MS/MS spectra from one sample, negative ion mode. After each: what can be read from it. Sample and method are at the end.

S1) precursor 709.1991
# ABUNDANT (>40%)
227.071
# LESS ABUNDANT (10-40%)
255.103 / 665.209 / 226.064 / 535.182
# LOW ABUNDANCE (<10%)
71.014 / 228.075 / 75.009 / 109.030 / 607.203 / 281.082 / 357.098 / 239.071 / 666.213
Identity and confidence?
Fragments: 255.103 C16H15O3-, 227.071 C14H11O3-. Likely formula C32H38O18 ([M-H]-, ion C32H37O18-). (p = 0.91). Energy setting: 27.5.

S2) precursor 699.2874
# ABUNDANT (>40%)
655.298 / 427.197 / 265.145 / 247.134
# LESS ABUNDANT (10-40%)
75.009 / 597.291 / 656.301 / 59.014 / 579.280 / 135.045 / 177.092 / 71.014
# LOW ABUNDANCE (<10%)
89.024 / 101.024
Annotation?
Fragment formulas: 655.298 C32H47O14-, 265.145 C15H21O4-, 247.134 C15H19O3-. Likely formula C33H48O16 ([M-H]-, ion C33H47O16-). (p = 0.98). Energy setting: 27.5.

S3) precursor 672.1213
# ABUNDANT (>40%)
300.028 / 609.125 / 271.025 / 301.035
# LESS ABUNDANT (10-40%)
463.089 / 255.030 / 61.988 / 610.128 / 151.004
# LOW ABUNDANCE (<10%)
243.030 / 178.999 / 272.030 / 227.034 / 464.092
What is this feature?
Unknown. Energy setting: 27.5.

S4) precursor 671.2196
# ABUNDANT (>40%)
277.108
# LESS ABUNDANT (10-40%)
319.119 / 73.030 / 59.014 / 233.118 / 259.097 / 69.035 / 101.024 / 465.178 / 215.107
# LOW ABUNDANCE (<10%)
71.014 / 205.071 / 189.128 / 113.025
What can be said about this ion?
Peaks explained: 319.119 C17H19O6-, 277.108 C15H17O5-. Composition C30H39O17-; not identified further. (p = 0.99). Energy setting: 27.5.

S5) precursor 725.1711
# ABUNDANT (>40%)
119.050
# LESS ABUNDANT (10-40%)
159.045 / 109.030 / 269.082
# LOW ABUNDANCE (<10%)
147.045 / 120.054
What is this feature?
Assigned ions: 159.045 C10H7O2-, 147.045 C9H7O2-, 119.050 C8H7O-, 109.030 C6H5O2-. Formula C38H24F2N8O6 ([M-H]-), rings plus double bonds: 30. No structure assigned. Energy setting: 27.5.

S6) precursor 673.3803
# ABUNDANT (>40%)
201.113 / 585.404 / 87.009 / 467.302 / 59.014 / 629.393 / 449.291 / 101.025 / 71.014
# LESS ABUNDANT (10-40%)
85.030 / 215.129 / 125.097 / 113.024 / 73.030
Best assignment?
Best ion formula, uncertain: C34H57O13-. (p = 0.78). Energy setting: 27.5.

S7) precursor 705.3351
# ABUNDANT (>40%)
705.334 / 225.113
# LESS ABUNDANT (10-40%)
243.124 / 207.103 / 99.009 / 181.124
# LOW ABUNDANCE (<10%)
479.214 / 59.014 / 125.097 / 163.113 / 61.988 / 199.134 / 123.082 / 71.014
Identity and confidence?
Fragment formulas: 243.124 C12H19O5-, 225.113 C12H17O4-. Composition C33H53O16-; not identified further. (p = 0.98). Energy setting: 27.5.

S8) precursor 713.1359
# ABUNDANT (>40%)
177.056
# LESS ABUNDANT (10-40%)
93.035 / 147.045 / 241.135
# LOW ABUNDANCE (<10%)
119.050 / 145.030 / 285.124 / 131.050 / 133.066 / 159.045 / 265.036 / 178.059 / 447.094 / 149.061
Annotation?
Assigned ions: 177.056 C10H9O3-, 147.045 C9H7O2-, 119.050 C8H7O-, 93.035 C6H5O-. Likely formula C33H30O18 ([M-H]-, ion C33H29O18-). (p = 0.95). Energy setting: 27.5.

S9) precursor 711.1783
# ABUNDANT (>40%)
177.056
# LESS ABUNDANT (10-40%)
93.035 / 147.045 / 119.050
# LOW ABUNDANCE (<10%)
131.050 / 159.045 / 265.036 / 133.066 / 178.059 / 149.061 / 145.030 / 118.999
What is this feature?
Main product ions: 177.056 C10H9O3-, 159.045 C10H7O2-, 147.045 C9H7O2-, 131.050 C9H7O-, 119.050 C8H7O-, 93.035 C6H5O-. C31H35O19- fits the precursor and fragments; [M-H]- of C31H36O19. Structure not assigned. Energy setting: 27.5.

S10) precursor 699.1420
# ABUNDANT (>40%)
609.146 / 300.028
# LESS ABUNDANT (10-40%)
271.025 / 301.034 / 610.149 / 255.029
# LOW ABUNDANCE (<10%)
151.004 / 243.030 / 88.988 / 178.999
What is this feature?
Main product ions: 609.146 C27H29O16-, 243.030 C13H7O5-. Likely formula C28H30O18 ([M+HCOO]-, ion C29H31O20-). Likely class: Flavonoids. (p = 0.92). Energy setting: 27.5.

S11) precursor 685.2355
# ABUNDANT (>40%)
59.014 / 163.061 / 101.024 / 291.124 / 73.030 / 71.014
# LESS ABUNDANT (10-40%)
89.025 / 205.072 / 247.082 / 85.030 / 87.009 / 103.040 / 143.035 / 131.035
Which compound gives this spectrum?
Composition C31H41O17-; not identified further. (p = 0.92). Energy setting: 27.5.

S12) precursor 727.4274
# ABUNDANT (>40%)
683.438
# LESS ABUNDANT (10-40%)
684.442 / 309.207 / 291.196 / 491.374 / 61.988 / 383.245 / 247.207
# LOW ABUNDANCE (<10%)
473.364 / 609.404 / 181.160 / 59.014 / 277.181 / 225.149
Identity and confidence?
Unassigned. Energy setting: 27.5.

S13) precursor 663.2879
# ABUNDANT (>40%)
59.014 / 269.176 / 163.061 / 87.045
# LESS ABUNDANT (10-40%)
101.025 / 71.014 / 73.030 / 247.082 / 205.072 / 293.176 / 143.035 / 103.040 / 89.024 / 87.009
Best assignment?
Fragments: 269.176 C15H25O4-, 163.061 C6H11O5-, 101.025 C4H5O3-, 87.045 C4H7O2-, 71.014 C3H3O2-, 59.014 C2H3O2-. Best ion formula, uncertain: C30H47O16-. (p = 0.81). Energy setting: 27.5.

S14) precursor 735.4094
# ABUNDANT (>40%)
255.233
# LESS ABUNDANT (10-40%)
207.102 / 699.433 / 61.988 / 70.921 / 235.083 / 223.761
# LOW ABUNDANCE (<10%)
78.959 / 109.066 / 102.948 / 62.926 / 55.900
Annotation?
Not annotated. Energy setting: 27.5.

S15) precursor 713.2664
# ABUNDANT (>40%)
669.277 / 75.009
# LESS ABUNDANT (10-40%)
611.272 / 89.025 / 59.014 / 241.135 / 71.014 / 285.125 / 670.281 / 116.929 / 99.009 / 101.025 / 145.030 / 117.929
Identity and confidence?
Main product ions: 669.277 C32H45O15-, 611.272 C30H43O13-, 75.009 C2H3O3-. Likely formula C33H46O17 ([M-H]-, ion C33H45O17-). (p = 0.95). Energy setting: 27.5.

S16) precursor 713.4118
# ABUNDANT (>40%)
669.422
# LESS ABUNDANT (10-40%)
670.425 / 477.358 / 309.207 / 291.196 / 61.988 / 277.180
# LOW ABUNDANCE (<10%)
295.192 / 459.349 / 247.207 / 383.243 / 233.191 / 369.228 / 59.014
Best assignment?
No confident match or formula. Energy setting: 27.5.

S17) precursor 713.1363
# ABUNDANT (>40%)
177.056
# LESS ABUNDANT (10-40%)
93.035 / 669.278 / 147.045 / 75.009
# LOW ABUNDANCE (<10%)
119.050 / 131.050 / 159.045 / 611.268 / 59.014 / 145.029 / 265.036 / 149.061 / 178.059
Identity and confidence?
Assigned ions: 177.056 C10H9O3-, 147.045 C9H7O2-, 131.050 C9H7O-, 119.050 C8H7O-, 93.035 C6H5O-, 75.009 C2H3O3-. Likely formula C33H30O18 ([M-H]-, ion C33H29O18-). (p = 0.93). Energy setting: 27.5.

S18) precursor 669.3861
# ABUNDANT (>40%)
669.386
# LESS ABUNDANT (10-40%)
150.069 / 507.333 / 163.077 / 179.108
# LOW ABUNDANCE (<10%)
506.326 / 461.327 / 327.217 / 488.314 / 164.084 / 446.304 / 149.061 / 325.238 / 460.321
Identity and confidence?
Fragments: 507.333 C29H47O7-, 179.108 C11H15O2-, 163.077 C10H11O2-. Likely formula C35H58O12 ([M-H]-, ion C35H57O12-). (p = 0.97). Energy setting: 27.5.

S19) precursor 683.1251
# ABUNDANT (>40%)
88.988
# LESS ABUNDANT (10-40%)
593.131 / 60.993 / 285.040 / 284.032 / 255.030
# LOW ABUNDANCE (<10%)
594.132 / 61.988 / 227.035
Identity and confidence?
No annotation. Energy setting: 27.5.

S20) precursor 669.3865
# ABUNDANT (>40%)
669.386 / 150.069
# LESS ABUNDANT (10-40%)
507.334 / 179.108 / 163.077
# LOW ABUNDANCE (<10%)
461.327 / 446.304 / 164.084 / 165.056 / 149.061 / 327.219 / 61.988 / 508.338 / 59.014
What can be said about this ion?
Assigned ions: 507.334 C29H47O7-, 179.108 C11H15O2-. Likely formula C35H58O12 ([M-H]-, ion C35H57O12-). (p = 0.97). Energy setting: 27.5.

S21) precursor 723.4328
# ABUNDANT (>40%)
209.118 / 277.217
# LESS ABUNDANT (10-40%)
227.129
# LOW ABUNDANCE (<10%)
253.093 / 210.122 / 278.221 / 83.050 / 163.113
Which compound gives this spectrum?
No confident match or formula. Energy setting: 27.5.

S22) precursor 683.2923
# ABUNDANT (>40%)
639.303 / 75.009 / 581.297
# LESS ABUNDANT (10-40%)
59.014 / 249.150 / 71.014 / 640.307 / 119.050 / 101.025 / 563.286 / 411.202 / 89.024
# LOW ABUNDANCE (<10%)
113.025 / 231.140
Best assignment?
Fragment formulas: 639.303 C32H47O13-, 581.297 C30H45O11-, 75.009 C2H3O3-. Likely formula C33H48O15 ([M-H]-, ion C33H47O15-). (p = 0.97). Energy setting: 27.5.

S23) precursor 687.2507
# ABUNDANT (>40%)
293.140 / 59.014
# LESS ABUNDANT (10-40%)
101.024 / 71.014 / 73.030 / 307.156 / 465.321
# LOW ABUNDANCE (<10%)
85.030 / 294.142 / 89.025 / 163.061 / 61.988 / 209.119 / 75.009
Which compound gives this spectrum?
Fragments: 293.140 C16H21O5-, 59.014 C2H3O2-. Best ion formula, uncertain: C31H43O17-. (p = 0.59). Energy setting: 27.5.

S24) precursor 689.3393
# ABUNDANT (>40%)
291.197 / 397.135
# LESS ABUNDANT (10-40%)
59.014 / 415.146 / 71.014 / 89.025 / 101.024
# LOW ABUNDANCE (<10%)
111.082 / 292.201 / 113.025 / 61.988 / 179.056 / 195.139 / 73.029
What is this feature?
Fragments: 291.197 C18H27O3-, 89.025 C3H5O3-, 71.014 C3H3O2-, 59.014 C2H3O2-. Composition C33H53O15-; not identified further. Likely class: Fatty Acyls. (p = 0.96). Energy setting: 27.5.

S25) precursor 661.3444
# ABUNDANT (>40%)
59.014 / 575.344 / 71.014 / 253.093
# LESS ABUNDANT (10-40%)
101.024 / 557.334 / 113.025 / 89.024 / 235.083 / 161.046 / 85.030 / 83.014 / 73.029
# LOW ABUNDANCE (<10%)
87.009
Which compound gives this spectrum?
Fragment formulas: 575.344 C29H51O11-, 59.014 C2H3O2-. Composition C32H53O14-; not identified further. (p = 0.99). Energy setting: 27.5.

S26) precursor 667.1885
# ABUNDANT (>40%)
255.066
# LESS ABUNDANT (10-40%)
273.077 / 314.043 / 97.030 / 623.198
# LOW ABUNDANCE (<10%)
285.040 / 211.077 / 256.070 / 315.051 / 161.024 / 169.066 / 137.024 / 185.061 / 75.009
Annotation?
Peaks explained: 273.077 C15H13O5-, 255.066 C15H11O4-, 211.077 C14H11O2-, 97.030 C5H5O2-. Likely formula C30H36O17 ([M-H]-, ion C30H35O17-). (p = 0.98). Energy setting: 27.5.

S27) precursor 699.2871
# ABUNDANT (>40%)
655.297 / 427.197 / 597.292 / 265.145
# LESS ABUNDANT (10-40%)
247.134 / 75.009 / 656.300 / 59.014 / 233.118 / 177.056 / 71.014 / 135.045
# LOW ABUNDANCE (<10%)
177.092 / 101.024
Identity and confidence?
Likely formula C33H48O16 ([M-H]-, ion C33H47O16-). (p = 0.98). Energy setting: 27.5.

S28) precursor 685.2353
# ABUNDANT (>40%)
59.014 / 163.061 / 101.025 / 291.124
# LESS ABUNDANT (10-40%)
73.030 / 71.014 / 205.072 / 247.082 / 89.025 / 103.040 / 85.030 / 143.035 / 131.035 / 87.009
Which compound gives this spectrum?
Fragments: 163.061 C6H11O5-, 101.025 C4H5O3-, 59.014 C2H3O2-. Composition C31H41O17-; not identified further. (p = 0.92). Energy setting: 27.5.

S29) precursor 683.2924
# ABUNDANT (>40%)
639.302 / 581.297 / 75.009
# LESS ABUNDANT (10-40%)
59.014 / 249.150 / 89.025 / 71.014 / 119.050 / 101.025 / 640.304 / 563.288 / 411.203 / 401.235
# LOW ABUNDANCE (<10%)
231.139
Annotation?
Peaks explained: 639.302 C32H47O13-, 581.297 C30H45O11-, 249.150 C15H21O3-, 89.025 C3H5O3-, 75.009 C2H3O3-, 59.014 C2H3O2-. Composition C33H47O15-; not identified further. (p = 0.99). Energy setting: 27.5.

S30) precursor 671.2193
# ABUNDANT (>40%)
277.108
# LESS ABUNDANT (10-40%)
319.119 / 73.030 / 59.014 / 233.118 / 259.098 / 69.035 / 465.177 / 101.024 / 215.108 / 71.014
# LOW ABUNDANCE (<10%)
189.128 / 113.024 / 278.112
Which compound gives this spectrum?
Assigned ions: 319.119 C17H19O6-, 277.108 C15H17O5-, 73.030 C3H5O2-. Composition C30H39O17-; not identified further. (p = 0.99). Energy setting: 27.5.

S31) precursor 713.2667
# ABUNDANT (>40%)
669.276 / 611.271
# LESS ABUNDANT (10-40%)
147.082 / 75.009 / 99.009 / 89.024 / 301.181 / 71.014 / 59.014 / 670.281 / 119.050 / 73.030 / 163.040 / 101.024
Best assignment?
Fragment formulas: 669.276 C32H45O15-, 147.082 C10H11O-, 99.009 C4H3O3-, 75.009 C2H3O3-. Likely formula C33H46O17 ([M-H]-, ion C33H45O17-). (p = 0.97). Energy setting: 27.5.

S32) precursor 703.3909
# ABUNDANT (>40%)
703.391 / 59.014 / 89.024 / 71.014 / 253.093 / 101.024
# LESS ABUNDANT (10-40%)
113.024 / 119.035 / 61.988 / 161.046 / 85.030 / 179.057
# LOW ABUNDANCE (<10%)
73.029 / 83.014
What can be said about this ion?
Main product ions: 89.024 C3H5O3-, 59.014 C2H3O2-. Best ion formula, uncertain: C35H59O14-. (p = 0.78). Energy setting: 27.5.

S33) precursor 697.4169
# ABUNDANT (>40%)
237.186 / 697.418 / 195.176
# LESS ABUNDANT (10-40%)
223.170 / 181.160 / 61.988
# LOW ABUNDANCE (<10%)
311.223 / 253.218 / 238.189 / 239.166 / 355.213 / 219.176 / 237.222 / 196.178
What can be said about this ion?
Not annotated. Energy setting: 27.5.

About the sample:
Study organism: Nephrolepis auriculata
Instrument: Q Exactive
Data set: Reference metabolome of Nephrolepis auriculata, several tissues, redundant spectra removed
